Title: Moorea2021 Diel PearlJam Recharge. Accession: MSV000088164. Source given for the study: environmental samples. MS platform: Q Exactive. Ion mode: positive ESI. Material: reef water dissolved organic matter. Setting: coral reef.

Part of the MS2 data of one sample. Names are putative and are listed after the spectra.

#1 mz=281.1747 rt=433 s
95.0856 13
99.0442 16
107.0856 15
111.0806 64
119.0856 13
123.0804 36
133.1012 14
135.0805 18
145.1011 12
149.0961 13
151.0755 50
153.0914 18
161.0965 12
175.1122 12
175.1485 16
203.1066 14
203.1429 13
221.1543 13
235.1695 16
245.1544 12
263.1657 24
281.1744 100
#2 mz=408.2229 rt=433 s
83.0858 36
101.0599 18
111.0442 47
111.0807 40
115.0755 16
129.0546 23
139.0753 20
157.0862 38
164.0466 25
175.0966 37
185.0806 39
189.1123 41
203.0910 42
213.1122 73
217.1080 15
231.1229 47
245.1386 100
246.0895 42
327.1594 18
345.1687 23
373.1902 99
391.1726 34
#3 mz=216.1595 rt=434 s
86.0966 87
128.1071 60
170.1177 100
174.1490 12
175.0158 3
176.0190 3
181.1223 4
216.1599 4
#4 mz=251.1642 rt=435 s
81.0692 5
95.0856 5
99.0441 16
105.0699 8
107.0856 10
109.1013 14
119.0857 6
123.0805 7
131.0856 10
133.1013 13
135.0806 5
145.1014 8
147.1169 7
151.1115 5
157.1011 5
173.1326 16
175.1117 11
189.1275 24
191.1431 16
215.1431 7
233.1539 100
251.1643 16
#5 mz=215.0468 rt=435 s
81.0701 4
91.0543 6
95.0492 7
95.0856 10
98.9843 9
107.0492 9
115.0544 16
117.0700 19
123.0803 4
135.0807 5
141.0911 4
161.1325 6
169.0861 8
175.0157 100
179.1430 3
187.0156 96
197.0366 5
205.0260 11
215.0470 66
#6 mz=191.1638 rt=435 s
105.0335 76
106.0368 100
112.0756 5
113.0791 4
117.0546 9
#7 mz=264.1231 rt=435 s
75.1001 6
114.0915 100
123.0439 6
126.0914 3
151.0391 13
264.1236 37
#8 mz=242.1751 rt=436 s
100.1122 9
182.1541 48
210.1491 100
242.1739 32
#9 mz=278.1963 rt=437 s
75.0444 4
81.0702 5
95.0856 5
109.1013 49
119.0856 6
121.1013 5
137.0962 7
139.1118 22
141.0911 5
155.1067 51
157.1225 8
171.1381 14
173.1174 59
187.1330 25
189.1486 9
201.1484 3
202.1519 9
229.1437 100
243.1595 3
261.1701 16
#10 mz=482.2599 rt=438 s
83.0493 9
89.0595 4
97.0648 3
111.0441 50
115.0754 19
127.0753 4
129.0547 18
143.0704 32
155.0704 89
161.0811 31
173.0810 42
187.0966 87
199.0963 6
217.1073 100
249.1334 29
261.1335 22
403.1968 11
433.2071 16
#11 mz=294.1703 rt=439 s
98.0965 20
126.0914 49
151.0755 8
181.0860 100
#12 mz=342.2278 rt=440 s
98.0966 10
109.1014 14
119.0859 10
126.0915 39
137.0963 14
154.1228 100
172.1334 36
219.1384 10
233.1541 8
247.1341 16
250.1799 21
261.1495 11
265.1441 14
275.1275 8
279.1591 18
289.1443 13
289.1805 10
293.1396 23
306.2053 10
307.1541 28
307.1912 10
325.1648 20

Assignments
1 (281.1747): Ion formula C16H25O4+; adduct and structure open.
2 (408.2229): Likely formula C18H30O9 ([M+NH4]+, ion C18H34NO9+).
3 (216.1595): Ethyl 3-(N-butylacetamido)propionate, CCCCN(CCC(=O)OCC)C(C)=O; C11H21NO3, [M+H]+. No standard was run.
Ranked candidates for C11H21NO3 [M+H]+: 96% Ethyl 3-(N-butylacetamido)propionate, CCCCN(CCC(=O)OCC)C(C)=O; 4% none of these
4 (251.1642): Likely formula C15H22O3 ([M+H]+, ion C15H23O3+).
5 (215.0468): Ion formula C9H12O4P+; adduct and structure open.
6 (191.1638): Not annotated.
7 (264.1231): Ion formula C14H18NO4+; adduct and structure open.
8 (242.1751): Likely formula C13H23NO3 ([M+H]+, ion C13H24NO3+).
9 (278.1963): Likely formula C13H24O5 ([M+NH4]+, ion C13H28NO5+).
10 (482.2599): Likely formula C21H36O11 ([M+NH4]+, ion C21H40NO11+).
11 (294.1703): Ion formula C16H24NO4+; adduct and structure open.
12 (342.2278): Ion formula C18H32NO5+; adduct and structure open.
